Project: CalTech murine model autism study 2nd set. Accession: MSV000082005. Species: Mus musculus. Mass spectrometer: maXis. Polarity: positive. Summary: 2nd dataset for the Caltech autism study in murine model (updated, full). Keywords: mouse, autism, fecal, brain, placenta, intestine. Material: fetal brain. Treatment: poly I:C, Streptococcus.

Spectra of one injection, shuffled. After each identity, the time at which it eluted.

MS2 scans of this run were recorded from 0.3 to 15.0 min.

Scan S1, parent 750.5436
81.0702  4% [C6H9+]; 85.1019  7% [C6H13+]; 95.0857  6% [C7H11+]; 120.9678  6% [C2H2O4P+]; 131.0852  4% [C10H11+]; 133.1009  5% [C10H13+]; 135.1164  4% [C10H15+]; 146.9827  9%; 164.0090  13%; 184.0746  17% [C5H15NO4P+]; 203.1804  4% [C15H23+]; 269.2284  5% [C20H29+]; 279.2710  7% [C19H35O+]; 292.3037  5% [C20H38N+]; 361.2751  50% [C23H37O3+]; 362.2797  12%; 364.2641  11%; 385.2769  12%; 386.2772  4%; 387.2917  13% [C25H39O3+]; 388.2850  4%; 390.2802  21%; 391.2826  4%; 484.2873  6% [C25H43NO6P+]; 569.4507  5%; 606.5011  5% [C37H69NO3P+]; 609.5271  46%; 610.5309  20%; 693.4562  4%; 697.4766  4%; 703.4651  8%; 704.4716  8%; 746.5122  10%; 747.5098  35%; 748.5197  24%; 750.5441  100% [precursor]
Call: Ion formula C43H77NO7P+; adduct and structure open. Estimated probability 0.99. Observed at 11.78 min.

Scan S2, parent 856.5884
87.0456  6% [C4H7O2+]; 184.0747  100% [C5H15NO4P+]; 185.0791  4%; 856.5871  21% [precursor]
Call: Lipid: PC 42:9 (C50H82NO8P, [M+H]+). Observed at 11.36 min.

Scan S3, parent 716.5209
184.0751  17%; 237.2239  3%; 308.2928  3%; 575.5048  100% [C37H67O4+]; 576.5075  36%; 577.5137  7%; 713.4907  3%; 714.5055  4%; 716.5236  51% [precursor]
Call: Ion formula C39H75NO8P+; adduct and structure open. Estimated probability 1.00. Observed at 11.27 min.

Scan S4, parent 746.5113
95.0873  4% [C7H11+]; 117.0696  2%; 120.9666  12%; 145.1029  4% [C11H13+]; 145.9976  5% [C2H6NNaO3P+]; 159.1178  3% [C12H15+]; 164.0102  22%; 169.1993  3%; 176.9948  5%; 184.0750  18%; 203.1809  3% [C15H23+]; 264.2430  3%; 265.2532  4%; 279.2743  9%; 354.2818  4%; 385.2740  6%; 386.2422  3% [C18H38NNaO4P+]; 463.2253  7% [C23H37NaO6P+]; 508.2873  3%; 583.5101  4%; 601.5248  13%; 602.5231  17%; 603.5365  7%; 605.4950  15%; 606.4998  7%; 607.5077  4%; 609.5267  32% [C39H70NaO3+]; 610.5270  7%; 703.4688  37% [C39H69NaO7P+ (loss of C2H5N)]; 704.4676  21% [C38H68NNaO7P+ (loss of C3H6)]; 705.4718  5%; 742.5417  7%; 743.5411  13%; 744.5516  5%; 744.5793  4%; 746.5095  100% [precursor]
Call: Ion formula C41H74NNaO7P+; adduct and structure open. Likely class: Glycerophospholipids. Estimated probability 0.91. Observed at 11.71 min.

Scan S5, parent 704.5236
125.0006  4% [C2H6O4P+]; 184.0748  100% [C5H15NO4P+]; 185.0772  6%; 704.5240  22% [precursor]
Call: Level 3: PC 30:1 | C38H74NO8P | [M+H]+. Observed at 11.01 min.

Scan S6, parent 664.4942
211.2108  7%; 282.2784  4% [C18H36NO+]; 523.4730  100% [C33H63O4+]; 524.4778  32%; 525.4822  4%; 664.4929  18% [precursor]
Call: PE 30:0, C35H70NO8P, [M+H]+; phosphatidylethanolamine by its class-specific fragments. Observed at 10.88 min.

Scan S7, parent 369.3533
81.0700  4% [C6H9+]; 83.0856  4% [C6H11+]; 95.0859  10% [C7H11+]; 109.1033  5% [C8H13+]; 123.1173  4% [C9H15+]; 125.1337  2% [C9H17+]; 133.0982  3%; 135.1159  14%; 137.1306  2%; 145.1021  2% [C11H13+]; 147.1171  24% [C11H15+]; 148.1232  3%; 149.1332  4% [C11H17+]; 151.1512  3%; 159.1163  3% [C12H15+]; 161.1335  15% [C12H17+]; 163.1489  2% [C12H19+]; 166.1779  2%; 173.1317  4%; 175.1471  8%; 179.1783  4%; 187.1518  2%; 189.1631  4% [C14H21+]; 193.1945  3% [C14H25+]; 203.1709  4%; 215.1820  5% [C16H23+]; 217.1956  5% [C16H25+]; 233.2256  3% [C17H29+]; 243.2155  2%; 244.2195  2%; 247.2422  2% [C18H31+]; 257.2287  4% [C19H29+]; 259.2479  3%; 273.2555  3%; 287.2797  3%; 369.3535  100% [precursor]
Call: Ion formula C27H45+; adduct and structure open. Estimated probability 1.00. Observed at 11.33 min.

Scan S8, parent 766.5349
125.0005  8%; 184.0745  100%; 185.0775  17%; 186.0792  9%; 478.3251  3%; 577.5208  6%; 578.5268  5%; 623.5048  58%; 624.5084  31%; 625.5191  18% [C39H70NaO4+]; 626.5209  6%; 629.5520  5% [C39H74NaO4+]; 762.5966  19%; 763.6012  22%; 764.5239  37%; 764.6042  5%; 766.5349  11% [precursor]
Call: Ion formula C41H78NNaO8P+; adduct and structure open. Another ion of the same compound would help confirm this. Estimated probability 0.93. Observed at 10.97 min.

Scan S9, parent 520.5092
252.2699  7% [C17H34N+]; 264.2711  100% [C18H34N+]; 265.2749  17%; 282.2815  11% [C18H36NO+]; 283.2839  3%; 502.5034  6% [C34H64NO+ (loss of H2O)]; 520.5112  55% [precursor]
Call: Fragments are those of a ceramide. Mass fits Cer 18:1;O2/16:0, C34H67NO3, as [M+H-H2O]+. Observed at 12.10 min.

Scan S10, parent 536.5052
250.2553  10% [C17H32N+]; 262.2545  100% [C18H32N+]; 263.2582  13%; 280.2651  11% [C18H34NO+]; 281.2677  3%; 282.2815  7% [C18H36NO+]; 500.4872  6% [C34H62NO+ (loss of 2 H2O)]; 518.4931  66% [C34H64NO2+ (loss of H2O)]; 519.4993  19%; 520.5035  4%
Call: Ion C34H66NO3+, likely [M+H]+ of C34H65NO3; structure open. Estimated probability 0.99. Observed at 11.28 min.

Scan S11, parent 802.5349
86.0969  4% [C5H12N+]; 125.0022  3%; 146.9834  18% [C2H5NaO4P+]; 184.0756  87%; 185.0776  7%; 284.0017  7%; 489.2384  3%; 597.4865  7%; 598.4987  3%; 619.4707  38%; 620.4782  16%; 743.4664  20% [C41H69NaO8P+ (loss of C3H9N)]; 744.4629  7% [C40H68NNaO8P+ (loss of C4H10)]; 802.5381  100%
Call: Ion formula C44H78NNaO8P+; adduct and structure open. Estimated probability 0.94. Observed at 10.57 min.

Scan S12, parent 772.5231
93.0690  7%; 95.0873  6% [C7H11+]; 97.1012  14% [C7H13+]; 111.1159  7% [C8H15+]; 121.1019  9% [C9H13+]; 145.9996  6%; 146.9834  10% [C2H5NaO4P+]; 164.0053  18%; 167.9869  6%; 184.0748  63%; 185.0788  8%; 185.1397  6%; 307.3066  5%; 354.2887  5%; 385.2741  19%; 386.2790  13% [C19H42NNaO3P+]; 390.2791  10%; 463.2261  5%; 627.5215  28%; 628.5347  9%; 633.5226  12%; 635.5421  42% [C41H72NaO3+]; 636.5432  20%; 727.4774  5% [C41H69NaO7P+ (loss of C2H7N)]; 729.4870  36% [C41H71NaO7P+ (loss of C2H5N)]; 756.5220  7%; 756.5632  7%; 760.5910  7%; 761.5922  8%; 768.4925  9%; 768.5508  11%; 769.5015  22%; 769.5621  7%; 770.4843  7%; 770.5312  6%; 772.5244  100% [precursor]
Call: Ion formula C43H76NNaO7P+; adduct and structure open. Likely class: Glycerophospholipids. Another ion of the same compound would help confirm this. Estimated probability 0.91. Observed at 11.82 min.

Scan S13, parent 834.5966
125.0025  4% [C2H6O4P+]; 146.9791  3%; 184.0744  100% [C5H15NO4P+]; 185.0798  7%; 283.9993  3%; 649.5214  7%; 651.5347  20%; 652.5374  6%; 773.5171  4%; 830.5646  4%; 831.5793  3%; 832.5851  19%; 834.5994  23% [precursor]
Call: [M+H]+ of PC 40:6, C48H84NO8P. Estimated probability 0.91. Observed at 10.96 min.

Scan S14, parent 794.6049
125.0001  5% [C2H6O4P+]; 184.0751  100%; 185.0791  5%; 649.5072  4%; 650.5305  4% [C39H73NO4P+]; 790.5622  6%; 790.6357  7%; 791.5596  5%; 791.6345  6%; 792.5522  3%; 794.6036  19% [precursor]
Call: Lipid: PC O-38:5 (C46H84NO7P, [M+H]+). Only the total of carbons and double bonds is known. Observed at 10.60 min.

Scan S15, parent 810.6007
125.0011  4% [C2H6O4P+]; 184.0748  100% [C5H15NO4P+]; 185.0788  7%; 341.3070  6% [C21H41O3+]; 627.5379  25%; 628.5346  8% [C40H70NO4+]; 673.5267  4%; 806.5723  4%; 807.5627  4%; 810.6022  55% [precursor]
Call: Ion C46H85NO8P+, likely [M+H]+ of C46H84NO8P; structure open. Likely class: Glycerophospholipids. Estimated probability 0.96. Observed at 10.59 min.

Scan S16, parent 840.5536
91.0542  4%; 117.0692  3%; 119.0860  6% [C9H11+]; 131.0866  7% [C10H11+]; 133.1026  5% [C10H13+]; 145.1011  4%; 159.1202  4%; 161.1315  4%; 184.0747  50% [C5H15NO4P+]; 185.0787  8%; 354.2778  5% [C17H41NO4P+]; 385.2736  4%; 389.3094  4% [C25H41O3+]; 651.5330  23%; 652.5399  18%; 653.5452  7%; 654.5535  4% [C42H72NO4+]; 699.5342  100%; 700.5381  49%; 701.5391  15%; 836.6115  14%; 837.5500  6%; 837.6088  7%; 838.5539  4%; 840.5546  65% [precursor]
Call: Ion formula C49H79NO8P+; adduct and structure open. Estimated probability 0.99. Observed at 10.66 min.
